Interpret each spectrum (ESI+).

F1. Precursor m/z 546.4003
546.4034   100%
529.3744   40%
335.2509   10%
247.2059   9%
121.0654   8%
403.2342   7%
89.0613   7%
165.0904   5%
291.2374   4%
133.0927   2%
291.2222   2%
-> Ion C29H56NO8+, likely [M+NH4]+ of C29H52O8; structure open. Class: Benzene and substituted derivatives. Retention 1.4 min.
Annotated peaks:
- m/z 546.4034 C29H56NO8+ (precursor)
- m/z 529.3744 C29H53O8+
- m/z 403.2342 C20H35O8+
- m/z 247.2059 C17H27O+
- m/z 165.0904 C10H13O2+
- m/z 121.0654 C8H9O+
Possible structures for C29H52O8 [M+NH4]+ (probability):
- CCCCCCC(C)(C)c1ccc(OCCOCCOCCOCCOCCOCCOCCO)cc1 (0.31)
- CCCCCCCCCc1ccc(OCCOCCOCCOCCOCCOCCOCCO)cc1 (0.15)
- CCC(C)CCC(CC)c1ccc(OCCOCCOCCOCCOCCOCCOCCO)cc1 (0.05)
- CC(C)CCCCCCc1ccc(OCCOCCOCCOCCOCCOCCOCCO)cc1 (0.04)
- other (0.45)

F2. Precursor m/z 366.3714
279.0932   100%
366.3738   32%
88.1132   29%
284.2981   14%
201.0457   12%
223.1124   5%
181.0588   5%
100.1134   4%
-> Unassigned. Retention 5.1 min.

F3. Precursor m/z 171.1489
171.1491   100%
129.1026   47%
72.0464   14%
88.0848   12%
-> Ion C9H19N2O+, likely [M+H]+ of C9H18N2O; structure open. Retention 1.7 min.
Annotated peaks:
- m/z 171.1491 C9H19N2O+ (precursor)
- m/z 129.1026 C6H13N2O+

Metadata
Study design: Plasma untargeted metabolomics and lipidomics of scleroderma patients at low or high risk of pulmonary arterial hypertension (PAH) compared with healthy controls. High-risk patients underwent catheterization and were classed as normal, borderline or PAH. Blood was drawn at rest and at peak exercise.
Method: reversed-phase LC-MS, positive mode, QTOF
Material: lipid standards
Run type: standard
Study: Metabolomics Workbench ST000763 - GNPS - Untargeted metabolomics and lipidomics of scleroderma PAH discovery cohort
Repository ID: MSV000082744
